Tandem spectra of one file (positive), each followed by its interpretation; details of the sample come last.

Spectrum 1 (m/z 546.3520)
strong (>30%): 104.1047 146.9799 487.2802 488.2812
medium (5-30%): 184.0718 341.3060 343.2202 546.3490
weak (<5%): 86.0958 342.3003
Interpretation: C26H54NO7P, seen as [M+Na]+: LPC 18:0. Elutes at 7.2 min.
Peak formulas, by exact mass: 546.3490 C26H54NNaO7P+ (precursor); 146.9799 C2H5NaO4P+; 104.1047 C5H14NO+; 86.0958 C5H12N+

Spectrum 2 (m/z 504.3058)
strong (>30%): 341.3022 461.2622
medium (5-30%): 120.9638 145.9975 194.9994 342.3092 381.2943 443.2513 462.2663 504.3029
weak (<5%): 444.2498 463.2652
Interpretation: Lipid LPE 18:0 (C23H48NO7P, [M+Na]+), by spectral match. The spectrum gives chain length, not branching or attachment site. Elutes at 7.0 min.
Peak formulas, by exact mass: 504.3029 C23H48NNaO7P+ (precursor); 461.2622 C21H43NaO7P+ (C2H5N lost); 443.2513 C21H41NaO6P+ (C2H7NO lost); 381.2943 C21H42NaO4+ (C2H6NO3P lost); 341.3022 C21H41O3+ (C2H7NNaO4P lost)

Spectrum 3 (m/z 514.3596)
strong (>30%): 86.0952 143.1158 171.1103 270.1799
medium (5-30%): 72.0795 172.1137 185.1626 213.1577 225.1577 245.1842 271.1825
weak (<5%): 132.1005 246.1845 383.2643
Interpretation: C25H48N5O6+; most likely C25H47N5O6 as [M+H]+. No structure assigned. (p = 0.99). Elutes at 3.9 min.
Peak formulas, by exact mass: 246.1845 C16H24NO+; 245.1842 C12H25N2O3+; 225.1577 C12H21N2O2+; 213.1577 C11H21N2O2+; 185.1626 C10H21N2O+; 171.1103 C8H15N2O2+; 143.1158 C7H15N2O+; 132.1005 C6H14NO2+; 86.0952 C5H12N+; 72.0795 C4H10N+

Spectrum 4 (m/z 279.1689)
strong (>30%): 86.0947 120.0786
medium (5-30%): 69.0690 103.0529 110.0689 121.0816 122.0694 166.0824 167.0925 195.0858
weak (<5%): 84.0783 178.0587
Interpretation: Formula C15H22N2O3, ion [M+H]+. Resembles H-Leu-Phe-OH (CC(C)CC(N)C(=O)NC(Cc1ccccc1)C(=O)O) but not peak for peak; possibly an isomer. Elutes at 2.8 min.
Peak formulas, by exact mass: 86.0947 C5H12N+ (C10H11NO3 lost); 69.0690 C5H9+

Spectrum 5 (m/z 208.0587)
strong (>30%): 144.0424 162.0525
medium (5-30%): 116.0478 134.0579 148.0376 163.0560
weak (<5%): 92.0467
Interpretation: C10H10NO4+; most likely C10H9NO4 as [M+H]+. No structure assigned. (p = 1.00). Elutes at 1.6 min.
Chance of each structure for C10H9NO4 [M+H]+: 2-(7-hydroxy-2-oxo-1,3-dihydroindol-3-yl)acetic acid, O=C(O)CC1C(=O)Nc2c(O)cccc21 (0.14); 2-(6-hydroxy-2-oxo-1,3-dihydroindol-3-yl)acetic acid, O=C(O)CC1C(=O)Nc2cc(O)ccc21 (0.05); 2-(5-hydroxy-2-oxo-1,3-dihydroindol-3-yl)acetic acid, O=C(O)CC1C(=O)Nc2ccc(O)cc21 (in silico) (0.03); none of these (0.78)
Peak formulas, by exact mass: 162.0525 C9H8NO2+ (CH2O2 lost); 148.0376 C8H6NO2+ (C2H4O2 lost); 144.0424 C9H6NO+ (CH2O2 + H2O lost); 134.0579 C8H8NO+ (C2H2O3 lost); 116.0478 C8H6N+ (C2H4O4 lost)

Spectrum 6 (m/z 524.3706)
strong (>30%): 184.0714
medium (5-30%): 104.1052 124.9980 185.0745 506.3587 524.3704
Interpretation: [M+H]+ of LPC 18:0, C26H54NO7P (rule-based lipid annotation). Elutes at 7.2 min.
Peak formulas, by exact mass: 524.3704 C26H55NO7P+ (precursor); 506.3587 C26H53NO6P+ (H2O lost); 184.0714 C5H15NO4P+; 124.9980 C2H6O4P+; 104.1052 C5H14NO+

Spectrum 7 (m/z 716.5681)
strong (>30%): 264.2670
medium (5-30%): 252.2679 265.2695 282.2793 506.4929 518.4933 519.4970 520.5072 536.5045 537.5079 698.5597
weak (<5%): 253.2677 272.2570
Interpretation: C40H78NO9+; most likely C40H77NO9 as [M+H]+. No structure assigned. Class: Sphingolipids. (p = 1.00). Elutes at 9.5 min.
Peak formulas, by exact mass: 520.5072 C34H66NO2+ (C6H12O7 lost); 518.4933 C34H64NO2+ (C6H14O7 lost); 506.4929 C33H64NO2+; 282.2793 C18H36NO+; 272.2570 C16H34NO2+; 264.2670 C18H34N+; 252.2679 C17H34N+

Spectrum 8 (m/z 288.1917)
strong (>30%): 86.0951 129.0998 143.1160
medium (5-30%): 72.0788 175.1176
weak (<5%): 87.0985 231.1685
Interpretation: C13H26N3O4+; most likely C13H25N3O4 as [M+H]+. No structure assigned. (p = 0.99). Elutes at 2.3 min.
Chance of each structure for C13H25N3O4 [M+H]+: Gly-Ile-Val, CCC(C)C(NC(=O)CN)C(=O)NC(C(=O)O)C(C)C (0.09); Gly-Leu-Val, CC(C)CC(NC(=O)CN)C(=O)NC(C(=O)O)C(C)C (0.05); Leu-Gly-Val, CC(C)CC(N)C(=O)NCC(=O)NC(C(=O)O)C(C)C (0.04); none of these (0.82)
Peak formulas, by exact mass: 231.1685 C11H23N2O3+ (C2H3NO lost); 143.1160 C7H15N2O+ (C6H11NO3 lost); 129.0998 C6H13N2O+ (C7H13NO3 lost); 86.0951 C5H12N+; 72.0788 C4H10N+

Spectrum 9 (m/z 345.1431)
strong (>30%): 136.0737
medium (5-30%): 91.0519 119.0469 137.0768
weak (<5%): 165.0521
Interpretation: [M+H]+ of Tyr-Tyr (C18H20N2O5); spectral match. NC(Cc1ccc(O)cc1)C(=O)NC(Cc1ccc(O)cc1)C(=O)O No standard was run, so an isomer is possible. Elutes at 1.0 min.
Peak formulas, by exact mass: 165.0521 C9H9O3+ (piece *C(Cc1ccc(O)cc1)C(=O)O); 136.0737 C8H10NO+ tyrosine immonium; 119.0469 C8H7O+; 91.0519 C7H7+ benzyl/tropylium

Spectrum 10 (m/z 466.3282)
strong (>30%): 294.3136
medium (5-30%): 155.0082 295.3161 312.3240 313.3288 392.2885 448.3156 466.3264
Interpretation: C23H49NO6P+; most likely C23H48NO6P as [M+H]+. No structure assigned. (p = 0.98). Elutes at 7.2 min.
Chance of each structure for C23H48NO6P [M+H]+: CCCCCCCCC=CCCCCCCCCNCCOP(=O)(O)OCC(O)CO (in silico) (0.09); none of these (0.91)
Peak formulas, by exact mass: 466.3264 C23H49NO6P+ (precursor); 448.3156 C23H47NO5P+ (H2O lost); 392.2885 C20H43NO4P+ (C3H6O2 lost); 312.3240 C20H42NO+ (C3H7O5P lost); 294.3136 C20H40N+ (C3H9O6P lost); 155.0082 C3H8O5P+

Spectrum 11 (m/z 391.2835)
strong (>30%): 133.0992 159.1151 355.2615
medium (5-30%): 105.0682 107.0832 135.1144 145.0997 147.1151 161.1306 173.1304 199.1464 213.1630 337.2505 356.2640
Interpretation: C24H39O4+; most likely C24H38O4 as [M+H]+. No structure assigned. (p = 0.81). Elutes at 4.9 min.
Chance of each structure: CC(CCC(=O)O)C1CCC2C3CC(=O)C4CC(O)CCC4(C)C3CCC12C as [M+H]+ (0.16); 3beta,7beta-Dihydroxychol-5-en-24-oic Acid, CC(CCC(=O)O)C1CCC2C3C(O)C=C4CC(O)CCC4(C)C3CCC12C as [M+H]+ (0.06); Muricholic acid, CC(CCC(=O)O)C1CCC2C3C(O)C(O)C4CC(O)CCC4(C)C3CCC12C as [M+H-H2O]+ (0.04); 12alpha-hydroxy-3-oxo-5beta-cholan-24-oate, CC(CCC(=O)O)C1CCC2C3CCC4CC(=O)CCC4(C)C3CC(O)C12C as [M+H]+ (0.04); none of these (0.70)
Peak formulas, by exact mass: 355.2615 C24H35O2+ (2 H2O lost); 337.2505 C24H33O+ (3 H2O lost); 213.1630 C16H21+ (C8H18O4 lost); 199.1464 C15H19+ (C9H20O4 lost); 173.1304 C13H17+; 161.1306 C12H17+; 159.1151 C12H15+; 147.1151 C11H15+; 145.0997 C11H13+; 135.1144 C10H15+; 133.0992 C10H13+; 107.0832 C8H11+; 105.0682 C8H9+

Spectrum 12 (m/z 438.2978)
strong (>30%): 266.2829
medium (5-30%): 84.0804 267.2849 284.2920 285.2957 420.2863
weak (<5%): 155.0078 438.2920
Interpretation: Level 3: C21H44NO6P | [M+H]+ | LPE O-16:1 or isomer. Double-bond position and branching are not determined. Elutes at 6.6 min.
Peak formulas, by exact mass: 438.2920 C21H45NO6P+ (precursor); 284.2920 C18H38NO+ (C3H7O5P lost); 266.2829 C18H36N+ (C3H9O6P lost); 155.0078 C3H8O5P+; 84.0804 C5H10N+

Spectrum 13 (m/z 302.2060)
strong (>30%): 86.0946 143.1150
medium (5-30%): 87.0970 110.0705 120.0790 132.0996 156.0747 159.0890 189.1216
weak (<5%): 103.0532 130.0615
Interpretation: C14H28N3O4+; most likely C14H27N3O4 as [M+H]+. No structure assigned. (p = 0.95). Elutes at 2.9 min.
Chance of each structure for C14H27N3O4 [M+H]+: Gly-Ile-Ile, CCC(C)C(NC(=O)C(NC(=O)CN)C(C)CC)C(=O)O (0.17); Gly-Leu-Ile, CCC(C)C(NC(=O)C(CC(C)C)NC(=O)CN)C(=O)O (0.05); Gly-Ile-Leu, CCC(C)C(NC(=O)CN)C(=O)NC(CC(C)C)C(=O)O (0.04); none of these (0.74)
Peak formulas, by exact mass: 189.1216 C8H17N2O3+ (C6H11NO lost); 159.0890 C10H11N2+ (C4H17NO4 lost); 156.0747 C6H10N3O2+ (C8H18O2 lost); 143.1150 C7H15N2O+ (C7H13NO3 lost); 132.0996 C6H14NO2+ (C8H14N2O2 lost); 110.0705 C5H8N3+ (C9H20O4 lost); 103.0532 C8H7+ (C6H21N3O4 lost); 86.0946 C5H12N+

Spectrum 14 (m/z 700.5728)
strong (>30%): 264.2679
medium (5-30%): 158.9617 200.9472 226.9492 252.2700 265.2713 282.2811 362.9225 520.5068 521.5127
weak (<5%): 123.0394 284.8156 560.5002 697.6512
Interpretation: Head-group and chain ions give hexosylceramide: HexCer 18:1;O2/16:0, C40H77NO8, [M+H]+. Elutes at 9.7 min.
Peak formulas, by exact mass: 520.5068 C34H66NO2+ (C6H12O6 lost); 264.2679 C18H34N+

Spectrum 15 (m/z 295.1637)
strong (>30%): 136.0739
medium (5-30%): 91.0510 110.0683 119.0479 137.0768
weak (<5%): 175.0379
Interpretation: H-Tyr-Leu-OH, CC(C)CC(NC(=O)C(N)Cc1ccc(O)cc1)C(=O)O or a close isomer (C15H22N2O4, [M+H]+). Class: Carboxylic acids and derivatives. (p = 0.95). Elutes at 1.9 min.
Chance of each structure for C15H22N2O4 [M+H]+: H-Tyr-Leu-OH, CC(C)CC(NC(=O)C(N)Cc1ccc(O)cc1)C(=O)O (0.40); H-Tyr-Ile-OH, CCC(C)C(NC(=O)C(N)Cc1ccc(O)cc1)C(=O)O (0.09); none of these (0.51)
Peak formulas, by exact mass: 136.0739 C8H10NO+ (C7H13NO3 lost); 119.0479 C8H7O+ (C7H16N2O3 lost)

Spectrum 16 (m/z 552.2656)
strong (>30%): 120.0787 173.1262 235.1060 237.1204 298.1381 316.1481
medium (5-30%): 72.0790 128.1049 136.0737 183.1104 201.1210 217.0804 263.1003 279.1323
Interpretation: Not annotated. Elutes at 2.6 min.

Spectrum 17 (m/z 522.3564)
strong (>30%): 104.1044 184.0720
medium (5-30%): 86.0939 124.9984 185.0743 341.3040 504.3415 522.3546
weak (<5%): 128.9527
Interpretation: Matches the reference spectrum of LPC 18:1: C26H52NO7P, ion [M+H]+. Elutes at 6.8 min.
Peak formulas, by exact mass: 522.3546 C26H53NO7P+ (precursor); 504.3415 C26H51NO6P+ (H2O lost); 184.0720 C5H15NO4P+; 124.9984 C2H6O4P+; 104.1044 C5H14NO+

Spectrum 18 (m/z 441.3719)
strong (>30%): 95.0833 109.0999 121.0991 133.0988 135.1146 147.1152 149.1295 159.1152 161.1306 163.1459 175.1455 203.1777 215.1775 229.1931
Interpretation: [M+H]+, C30H48O2, CC1(C)C=CC2(C)CCC3(C)C(=CCC4C5(C)CCC(O)C(C)(CO)C5CCC43C)C2C1, Soyaspongenol C [level 2] Isomers are not excluded. Elutes at 7.3 min.
Peak formulas, by exact mass: 229.1931 C17H25+; 215.1775 C16H23+; 203.1777 C15H23+; 175.1455 C13H19+; 163.1459 C12H19+; 161.1306 C12H17+; 159.1152 C12H15+; 149.1295 C11H17+; 147.1152 C11H15+; 135.1146 C10H15+; 133.0988 C10H13+; 121.0991 C9H13+; 109.0999 C8H13+; 95.0833 C7H11+

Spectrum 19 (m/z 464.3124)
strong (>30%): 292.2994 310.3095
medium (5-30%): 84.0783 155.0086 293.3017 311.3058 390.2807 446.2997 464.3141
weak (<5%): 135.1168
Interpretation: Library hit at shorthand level: LPE O-18:2 | C23H46NO6P | [M+H]+. Double-bond position and branching are not determined. Elutes at 6.7 min.
Peak formulas, by exact mass: 464.3141 C23H47NO6P+ (precursor); 446.2997 C23H45NO5P+ (H2O lost); 310.3095 C20H40NO+ (C3H7O5P lost); 292.2994 C20H38N+ (C3H9O6P lost); 155.0086 C3H8O5P+

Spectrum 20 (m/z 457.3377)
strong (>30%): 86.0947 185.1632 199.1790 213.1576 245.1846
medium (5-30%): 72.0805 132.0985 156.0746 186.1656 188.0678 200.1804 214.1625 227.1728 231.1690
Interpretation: C23H45N4O5+; most likely C23H44N4O5 as [M+H]+. No structure assigned. (p = 0.98). Elutes at 3.7 min.
Peak formulas, by exact mass: 245.1846 C12H25N2O3+; 231.1690 C11H23N2O3+; 227.1728 C12H23N2O2+; 213.1576 C11H21N2O2+; 199.1790 C11H23N2O+; 188.0678 C11H10NO2+; 185.1632 C10H21N2O+; 156.0746 C6H10N3O2+; 86.0947 C5H12N+; 72.0805 C4H10N+

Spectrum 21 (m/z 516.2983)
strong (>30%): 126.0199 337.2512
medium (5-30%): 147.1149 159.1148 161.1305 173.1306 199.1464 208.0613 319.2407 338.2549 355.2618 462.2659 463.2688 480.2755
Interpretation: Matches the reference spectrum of taurohyocholic acid. Formula C26H45NO7S, ion [M+H]+, structure CC(CCC(=O)NCCS(=O)(=O)O)C1CCC2C3C(O)C(O)C4CC(O)CCC4(C)C3CCC12C. No standard was run, so an isomer is possible. Elutes at 4.1 min.
Peak formulas, by exact mass: 480.2755 C26H42NO5S+ (2 H2O lost); 462.2659 C26H40NO4S+ (3 H2O lost); 208.0613 C7H14NO4S+ (piece *C(C)CCC(=O)NCCS(=O)(=O)O); 199.1464 C15H19+; 173.1306 C13H17+; 161.1305 C12H17+; 159.1148 C12H15+; 147.1149 C11H15+; 126.0199 C2H8NO3S+

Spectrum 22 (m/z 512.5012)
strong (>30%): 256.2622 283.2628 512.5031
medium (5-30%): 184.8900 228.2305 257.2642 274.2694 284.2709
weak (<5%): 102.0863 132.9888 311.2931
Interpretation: The ion is C32H66NO3+. (p = 0.99). Elutes at 8.9 min.
Peak formulas, by exact mass: 512.5031 C32H66NO3+ (precursor); 311.2931 C20H39O2+; 283.2628 C18H35O2+; 274.2694 C16H36NO2+; 256.2622 C16H34NO+; 228.2305 C14H30NO+

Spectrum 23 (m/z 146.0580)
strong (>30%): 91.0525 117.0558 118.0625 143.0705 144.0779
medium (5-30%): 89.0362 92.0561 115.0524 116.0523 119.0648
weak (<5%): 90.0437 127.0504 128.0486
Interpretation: The ion is C9H8NO+. Class: Indoles and derivatives. (p = 1.00). Elutes at 0.9 min.
Peak formulas, by exact mass: 128.0486 C9H6N+ (H2O lost); 118.0625 C8H8N+ (CO lost); 91.0525 C7H7+ (C2HNO lost); 89.0362 C7H5+ (C2H3NO lost)

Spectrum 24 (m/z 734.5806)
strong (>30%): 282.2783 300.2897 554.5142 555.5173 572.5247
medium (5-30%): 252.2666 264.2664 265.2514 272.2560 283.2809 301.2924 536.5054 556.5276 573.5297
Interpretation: C40H80NO10+; most likely C40H79NO10 as [M+H]+. No structure assigned. Class: Sphingolipids. (p = 0.96). Elutes at 9.2 min.
Peak formulas, by exact mass: 572.5247 C34H70NO5+ (C6H10O5 lost); 556.5276 C34H70NO4+ (C6H10O6 lost); 554.5142 C34H68NO4+ (C6H12O6 lost); 300.2897 C18H38NO2+; 282.2783 C18H36NO+; 272.2560 C16H34NO2+; 265.2514 C18H33O+; 264.2664 C18H34N+; 252.2666 C17H34N+

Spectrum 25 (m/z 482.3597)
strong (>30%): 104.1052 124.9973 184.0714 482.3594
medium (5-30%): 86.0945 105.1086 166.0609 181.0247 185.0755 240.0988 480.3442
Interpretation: LPC O-16:0, C24H52NO6P, [M+H]+ (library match). The spectrum gives chain length, not branching or attachment site. Elutes at 6.7 min.
Peak formulas, by exact mass: 482.3594 C24H53NO6P+ (precursor); 184.0714 C5H15NO4P+; 166.0609 C5H13NO3P+; 124.9973 C2H6O4P+; 104.1052 C5H14NO+; 86.0945 C5H12N+

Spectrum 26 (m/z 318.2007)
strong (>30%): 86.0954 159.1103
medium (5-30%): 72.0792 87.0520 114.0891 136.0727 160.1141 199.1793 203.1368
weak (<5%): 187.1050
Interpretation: C14H28N3O5+; most likely C14H27N3O5 as [M+H]+. No structure assigned. (p = 0.98). Elutes at 2.2 min.
Chance of each structure for C14H27N3O5 [M+H]+: Ser-Val-Leu, CC(C)CC(NC(=O)C(NC(=O)C(N)CO)C(C)C)C(=O)O (0.14); Ser-Val-Ile, CCC(C)C(NC(=O)C(NC(=O)C(N)CO)C(C)C)C(=O)O (0.07); none of these (0.79)
Peak formulas, by exact mass: 203.1368 C9H19N2O3+ (C5H9NO2 lost); 199.1793 C11H23N2O+ (C3H5NO4 lost); 187.1050 C8H15N2O3+ (C6H13NO2 lost); 159.1103 C7H15N2O2+ (C7H13NO3 lost); 114.0891 C6H12NO+; 86.0954 C5H12N+; 72.0792 C4H10N+

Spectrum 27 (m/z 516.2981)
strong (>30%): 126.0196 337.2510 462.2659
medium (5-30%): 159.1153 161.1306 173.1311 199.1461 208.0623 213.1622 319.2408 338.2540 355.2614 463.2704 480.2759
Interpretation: C26H46NO7S+; most likely C26H45NO7S as [M+H]+. No structure assigned. Class: Steroids and steroid derivatives. (p = 0.99). Elutes at 4.0 min.
Chance of each structure for C26H45NO7S [M+H]+: taurohyocholic acid, CC(CCC(=O)NCCS(=O)(=O)O)C1CCC2C3C(O)C(O)C4CC(O)CCC4(C)C3CCC12C (0.30); CC(CCC(=O)NCCS(=O)(=O)O)C1CCC2C3(O)CCC4CC(O)CCC4(C)C3CC(O)C12C (0.05); CC(CCC(=O)NCCS(=O)(=O)O)C1CCC2C3CC(O)C4CC(O)CCC4(C)C3CC(O)C12C (0.03); none of these (0.62)
Peak formulas, by exact mass: 480.2759 C26H42NO5S+ (2 H2O lost); 462.2659 C26H40NO4S+ (3 H2O lost); 213.1622 C16H21+; 208.0623 C7H14NO4S+; 199.1461 C15H19+; 173.1311 C13H17+; 161.1306 C12H17+; 159.1153 C12H15+; 126.0196 C2H8NO3S+

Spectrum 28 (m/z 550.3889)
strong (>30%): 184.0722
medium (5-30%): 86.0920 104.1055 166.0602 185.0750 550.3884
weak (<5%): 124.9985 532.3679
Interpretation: Lipid LPC 20:1 (C28H56NO7P, [M+H]+); chains and positions are not fixed. (p = 1.00). Elutes at 7.3 min.
Peak formulas, by exact mass: 532.3679 C28H55NO6P+ (H2O lost); 166.0602 C5H13NO3P+; 124.9985 C2H6O4P+; 104.1055 C5H14NO+

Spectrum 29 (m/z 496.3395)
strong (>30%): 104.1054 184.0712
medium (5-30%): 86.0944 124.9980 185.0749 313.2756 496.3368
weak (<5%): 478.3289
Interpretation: [M+H]+ of LPC 16:0, C24H50NO7P (rule-based lipid annotation). Branching and the place of the chain on the backbone are not determined. Elutes at 6.5 min.
Peak formulas, by exact mass: 496.3368 C24H51NO7P+ (precursor); 478.3289 C24H49NO6P+ (H2O lost); 184.0712 C5H15NO4P+; 124.9980 C2H6O4P+; 104.1054 C5H14NO+; 86.0944 C5H12N+

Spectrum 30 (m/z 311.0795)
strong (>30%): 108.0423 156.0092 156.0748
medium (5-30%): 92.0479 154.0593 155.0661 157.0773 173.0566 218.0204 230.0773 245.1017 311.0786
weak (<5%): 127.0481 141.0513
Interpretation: C12H14N4O4S, seen as [M+H]+. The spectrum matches Sulfadimethoxine, COc1cc(NS(=O)(=O)c2ccc(N)cc2)nc(OC)n1 (MSI level 2). Alternative with the same formula: Sulfadoxine (COc1ncnc(NS(=O)(=O)c2ccc(N)cc2)c1OC). Elutes at 3.8 min.
Peak formulas, by exact mass: 311.0786 C12H15N4O4S+ (precursor); 245.1017 C12H13N4O2+ (H2O2S lost); 218.0204 C6H8N3O4S+ (C6H7N lost); 156.0748 C6H10N3O2+ (C6H5NO2S lost); 156.0092 C6H6NO2S+ (C6H9N3O2 lost); 154.0593 C6H8N3O2+ (C6H7NO2S lost); 127.0481 C5H7N2O2+ (C7H8N2O2S lost); 92.0479 C6H6N+

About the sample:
Species: Mus musculus
MS platform: maXis
Study design: Fecal metabolomics of mice in a study of how CRTAM modulation affects the balance between gut microbiota and the mucosal immune system, at baseline and during enteric Salmonella infection. Fecal samples were collected from individual mice at several days around infection, alongside extraction blanks.
Extract: 50% methanol
Sex: male
Health: unhealthy (Salmonella infected)
Time: day 15
Material: feces
Treatment: Salmonella infection
Method: C18 reverse phase, positive ESI, Bruker maXis Impact
Project: SEED - Mouse Fecal Samples
MassIVE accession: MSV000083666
